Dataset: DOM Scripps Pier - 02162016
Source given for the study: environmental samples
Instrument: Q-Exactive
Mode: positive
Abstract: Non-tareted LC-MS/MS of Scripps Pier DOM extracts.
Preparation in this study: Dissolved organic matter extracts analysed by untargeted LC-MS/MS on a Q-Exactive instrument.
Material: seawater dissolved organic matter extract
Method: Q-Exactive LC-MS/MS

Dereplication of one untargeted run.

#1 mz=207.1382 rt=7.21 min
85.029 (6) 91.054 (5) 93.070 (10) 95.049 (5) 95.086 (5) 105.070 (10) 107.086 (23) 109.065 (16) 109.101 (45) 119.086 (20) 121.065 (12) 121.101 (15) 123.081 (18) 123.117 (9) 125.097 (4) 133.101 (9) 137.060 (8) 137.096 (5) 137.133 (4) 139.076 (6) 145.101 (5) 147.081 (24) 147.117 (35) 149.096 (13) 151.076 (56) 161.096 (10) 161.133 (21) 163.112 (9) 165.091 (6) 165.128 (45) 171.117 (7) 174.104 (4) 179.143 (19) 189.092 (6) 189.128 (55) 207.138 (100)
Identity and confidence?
Composition C13H19O2+; not identified further. Confidence 1.00.

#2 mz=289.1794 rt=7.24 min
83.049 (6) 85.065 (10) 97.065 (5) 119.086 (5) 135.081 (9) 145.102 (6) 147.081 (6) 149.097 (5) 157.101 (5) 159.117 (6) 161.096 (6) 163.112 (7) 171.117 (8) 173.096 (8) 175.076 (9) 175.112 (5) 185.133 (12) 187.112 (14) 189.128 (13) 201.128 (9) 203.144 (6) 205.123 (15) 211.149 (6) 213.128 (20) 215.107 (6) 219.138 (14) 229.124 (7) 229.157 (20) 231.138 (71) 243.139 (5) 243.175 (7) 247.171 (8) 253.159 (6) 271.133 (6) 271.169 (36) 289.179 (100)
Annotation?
Composition C18H25O3+; not identified further. Confidence 1.00.

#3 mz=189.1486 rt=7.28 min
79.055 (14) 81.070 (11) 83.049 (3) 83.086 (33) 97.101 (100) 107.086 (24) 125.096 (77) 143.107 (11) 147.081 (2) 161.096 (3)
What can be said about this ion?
Likely formula C10H20O3 ([M+H]+, ion C10H21O3+). Likely class: Fatty Acyls. Confidence 0.99.

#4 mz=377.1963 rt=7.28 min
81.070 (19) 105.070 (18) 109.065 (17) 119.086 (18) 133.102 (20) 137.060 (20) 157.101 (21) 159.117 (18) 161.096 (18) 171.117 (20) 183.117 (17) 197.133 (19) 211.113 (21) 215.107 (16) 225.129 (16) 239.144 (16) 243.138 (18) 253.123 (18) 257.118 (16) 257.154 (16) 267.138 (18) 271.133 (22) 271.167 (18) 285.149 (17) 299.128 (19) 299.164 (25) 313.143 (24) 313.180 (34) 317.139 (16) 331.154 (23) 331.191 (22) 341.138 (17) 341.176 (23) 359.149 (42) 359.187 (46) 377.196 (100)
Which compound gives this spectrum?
Likely formula C21H28O6 ([M+H]+, ion C21H29O6+). Confidence 0.90.

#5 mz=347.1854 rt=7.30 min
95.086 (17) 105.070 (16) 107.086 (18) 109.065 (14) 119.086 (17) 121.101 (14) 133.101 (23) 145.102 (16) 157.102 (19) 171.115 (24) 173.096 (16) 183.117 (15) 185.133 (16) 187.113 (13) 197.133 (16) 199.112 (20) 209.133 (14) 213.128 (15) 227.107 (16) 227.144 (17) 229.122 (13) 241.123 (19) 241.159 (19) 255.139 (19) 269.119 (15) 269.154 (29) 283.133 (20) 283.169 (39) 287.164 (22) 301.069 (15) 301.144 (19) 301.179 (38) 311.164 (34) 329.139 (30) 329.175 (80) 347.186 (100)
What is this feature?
Composition C20H27O5+; not identified further. Confidence 1.00.

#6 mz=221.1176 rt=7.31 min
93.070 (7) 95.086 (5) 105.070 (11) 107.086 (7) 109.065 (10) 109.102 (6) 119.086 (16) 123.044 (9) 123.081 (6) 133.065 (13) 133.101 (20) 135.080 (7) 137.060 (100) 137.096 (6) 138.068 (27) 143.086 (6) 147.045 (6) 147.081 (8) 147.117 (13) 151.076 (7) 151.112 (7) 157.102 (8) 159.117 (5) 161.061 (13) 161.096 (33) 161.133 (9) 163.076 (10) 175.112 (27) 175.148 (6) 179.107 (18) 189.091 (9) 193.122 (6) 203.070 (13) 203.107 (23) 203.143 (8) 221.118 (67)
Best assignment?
Peaks explained: 203.107 C13H15O2+, 175.112 C12H15O+, 161.096 C11H13O+, 137.060 C8H9O2+. Composition C13H17O3+; not identified further. Confidence 1.00.

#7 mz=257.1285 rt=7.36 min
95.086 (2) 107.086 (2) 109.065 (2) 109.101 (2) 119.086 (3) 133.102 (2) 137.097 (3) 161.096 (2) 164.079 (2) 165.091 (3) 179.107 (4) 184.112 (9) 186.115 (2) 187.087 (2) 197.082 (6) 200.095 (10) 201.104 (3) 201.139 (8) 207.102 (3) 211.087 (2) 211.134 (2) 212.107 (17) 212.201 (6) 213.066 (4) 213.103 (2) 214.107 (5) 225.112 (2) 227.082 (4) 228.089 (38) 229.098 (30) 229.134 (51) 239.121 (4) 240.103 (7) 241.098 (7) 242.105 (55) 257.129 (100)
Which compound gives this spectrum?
Composition C15H17N2O2+; not identified further. Confidence 1.00.

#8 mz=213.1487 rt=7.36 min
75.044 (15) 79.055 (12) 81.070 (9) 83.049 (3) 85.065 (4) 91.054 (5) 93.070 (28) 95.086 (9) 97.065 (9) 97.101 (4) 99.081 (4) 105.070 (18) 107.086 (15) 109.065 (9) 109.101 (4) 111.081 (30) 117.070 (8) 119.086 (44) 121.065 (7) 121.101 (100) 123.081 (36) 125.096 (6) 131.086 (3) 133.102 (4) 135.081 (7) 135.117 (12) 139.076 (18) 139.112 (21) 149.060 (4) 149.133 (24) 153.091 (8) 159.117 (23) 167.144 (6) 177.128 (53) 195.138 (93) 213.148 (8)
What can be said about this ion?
Likely formula C12H20O3 ([M+H]+, ion C12H21O3+). Confidence 0.86.

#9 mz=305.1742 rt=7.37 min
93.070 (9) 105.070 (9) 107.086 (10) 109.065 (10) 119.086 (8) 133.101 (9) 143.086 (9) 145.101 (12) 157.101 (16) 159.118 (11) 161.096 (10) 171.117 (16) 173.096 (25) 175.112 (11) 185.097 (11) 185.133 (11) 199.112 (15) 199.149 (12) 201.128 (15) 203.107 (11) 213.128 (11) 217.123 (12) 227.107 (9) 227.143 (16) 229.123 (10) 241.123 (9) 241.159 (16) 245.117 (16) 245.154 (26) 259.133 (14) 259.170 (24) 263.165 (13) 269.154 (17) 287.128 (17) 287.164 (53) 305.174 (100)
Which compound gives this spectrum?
Composition C18H25O4+; not identified further. Confidence 1.00.

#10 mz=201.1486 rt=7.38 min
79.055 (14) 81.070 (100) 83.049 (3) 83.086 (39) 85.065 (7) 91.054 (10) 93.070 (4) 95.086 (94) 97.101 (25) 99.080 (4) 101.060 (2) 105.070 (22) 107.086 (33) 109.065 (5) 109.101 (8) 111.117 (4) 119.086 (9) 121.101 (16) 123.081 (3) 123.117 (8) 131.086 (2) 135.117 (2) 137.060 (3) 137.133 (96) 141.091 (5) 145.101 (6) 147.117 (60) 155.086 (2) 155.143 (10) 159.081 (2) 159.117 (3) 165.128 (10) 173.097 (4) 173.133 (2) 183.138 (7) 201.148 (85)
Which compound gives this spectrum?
Level 3: related to the [M+H-H2O]+ ion of Brassylic acid, O=C(O)CCCCCCCCCCCC(=O)O, with -C2H2 (-26.0157 Da). That gives C11H21O3+. The scaffold is a hypothesis.

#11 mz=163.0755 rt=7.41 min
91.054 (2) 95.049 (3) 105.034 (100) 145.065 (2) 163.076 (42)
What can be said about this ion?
Composition C10H11O2+; not identified further. Confidence 1.00.

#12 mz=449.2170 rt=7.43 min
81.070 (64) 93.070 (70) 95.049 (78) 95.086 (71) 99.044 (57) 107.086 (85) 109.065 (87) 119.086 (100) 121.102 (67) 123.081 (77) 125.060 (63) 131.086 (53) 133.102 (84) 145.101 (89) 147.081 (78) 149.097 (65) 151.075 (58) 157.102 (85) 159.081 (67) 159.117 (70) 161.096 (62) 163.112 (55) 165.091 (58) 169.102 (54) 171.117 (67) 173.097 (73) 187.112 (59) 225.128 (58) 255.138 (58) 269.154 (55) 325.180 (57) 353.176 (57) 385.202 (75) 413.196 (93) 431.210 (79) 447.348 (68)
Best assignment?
Likely formula C24H32O8 ([M+H]+, ion C24H33O8+). Confidence 0.85.

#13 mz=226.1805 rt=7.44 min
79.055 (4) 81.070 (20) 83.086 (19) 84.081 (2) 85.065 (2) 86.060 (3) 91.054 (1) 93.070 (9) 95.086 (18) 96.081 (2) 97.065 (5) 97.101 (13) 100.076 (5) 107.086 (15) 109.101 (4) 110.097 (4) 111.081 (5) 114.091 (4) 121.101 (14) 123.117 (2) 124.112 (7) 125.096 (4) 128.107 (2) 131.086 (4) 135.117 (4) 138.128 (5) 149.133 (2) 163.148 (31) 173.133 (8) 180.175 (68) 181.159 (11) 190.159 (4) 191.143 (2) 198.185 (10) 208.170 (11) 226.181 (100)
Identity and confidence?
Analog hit: Brassylic acid | O=C(O)CCCCCCCCCCCC(=O)O | [M+H-H2O]+ | delta -0.9840 | +HN -O. That gives C13H24NO2+. Probably O replaced by NH (such as acid to amide); the site is not known. The link is tentative.

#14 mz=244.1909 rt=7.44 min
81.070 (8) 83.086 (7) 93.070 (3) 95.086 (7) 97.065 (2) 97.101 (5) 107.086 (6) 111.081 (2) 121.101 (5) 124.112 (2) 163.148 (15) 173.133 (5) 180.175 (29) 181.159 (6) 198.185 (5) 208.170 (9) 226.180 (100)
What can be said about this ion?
Assigned ions: 226.180 C13H24NO2+, 180.175 C12H22N+, 163.148 C12H19+. Likely formula C13H25NO3 ([M+H]+, ion C13H26NO3+). Confidence 0.99.
Candidates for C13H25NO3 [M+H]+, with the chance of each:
13-amino-13-oxotridecanoic acid, NC(=O)CCCCCCCCCCCC(=O)O (in silico) 0.21
something else 0.79

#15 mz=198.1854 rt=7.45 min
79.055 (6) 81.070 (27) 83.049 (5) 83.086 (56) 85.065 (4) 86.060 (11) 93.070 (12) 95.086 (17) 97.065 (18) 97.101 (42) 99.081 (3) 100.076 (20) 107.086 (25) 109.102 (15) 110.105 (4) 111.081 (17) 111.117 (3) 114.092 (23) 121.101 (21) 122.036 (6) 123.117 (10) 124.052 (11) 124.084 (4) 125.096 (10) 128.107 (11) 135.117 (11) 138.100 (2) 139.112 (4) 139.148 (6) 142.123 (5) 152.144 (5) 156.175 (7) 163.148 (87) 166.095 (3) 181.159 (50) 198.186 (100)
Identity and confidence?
Fragments: 181.159 C12H21O+, 163.148 C12H19+, 83.086 C6H11+. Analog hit: 3-hydroxylauric acid | CCCCCCCCCC(O)CC(=O)O | [M+H-H2O]+ | delta -0.9840 | +HN -O. Ion formula C12H24NO+. Most simply O replaced by NH (such as acid to amide), position undetermined.

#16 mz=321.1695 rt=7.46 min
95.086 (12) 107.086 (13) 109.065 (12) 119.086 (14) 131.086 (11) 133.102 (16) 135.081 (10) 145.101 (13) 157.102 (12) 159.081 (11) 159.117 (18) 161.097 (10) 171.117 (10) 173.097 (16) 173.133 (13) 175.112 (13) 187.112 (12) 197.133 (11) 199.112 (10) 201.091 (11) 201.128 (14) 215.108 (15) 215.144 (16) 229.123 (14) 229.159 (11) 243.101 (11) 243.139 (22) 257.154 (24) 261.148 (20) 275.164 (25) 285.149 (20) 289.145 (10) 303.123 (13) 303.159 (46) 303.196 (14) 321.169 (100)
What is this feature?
Composition C18H25O5+; not identified further. Confidence 1.00.

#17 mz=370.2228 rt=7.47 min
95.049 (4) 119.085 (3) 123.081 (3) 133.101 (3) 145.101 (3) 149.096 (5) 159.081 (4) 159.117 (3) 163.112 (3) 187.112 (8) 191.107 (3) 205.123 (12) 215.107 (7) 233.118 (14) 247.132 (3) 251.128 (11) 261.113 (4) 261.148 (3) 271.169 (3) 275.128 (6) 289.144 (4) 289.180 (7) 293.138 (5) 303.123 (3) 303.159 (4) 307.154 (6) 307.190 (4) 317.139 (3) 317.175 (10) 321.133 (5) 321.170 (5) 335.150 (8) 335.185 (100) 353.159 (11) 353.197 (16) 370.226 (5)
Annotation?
Likely formula C19H28O6 ([M+NH4]+, ion C19H32NO6+). Confidence 0.98.

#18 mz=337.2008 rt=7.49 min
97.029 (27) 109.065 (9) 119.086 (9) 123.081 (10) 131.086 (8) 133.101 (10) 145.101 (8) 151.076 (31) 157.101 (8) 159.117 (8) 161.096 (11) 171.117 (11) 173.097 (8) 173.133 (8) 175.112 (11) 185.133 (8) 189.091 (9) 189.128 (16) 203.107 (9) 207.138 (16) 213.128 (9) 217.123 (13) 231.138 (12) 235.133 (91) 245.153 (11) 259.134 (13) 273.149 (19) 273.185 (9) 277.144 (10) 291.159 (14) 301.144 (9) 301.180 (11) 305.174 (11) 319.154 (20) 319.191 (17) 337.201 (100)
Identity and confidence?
Composition C19H29O5+; not identified further. Confidence 0.99.
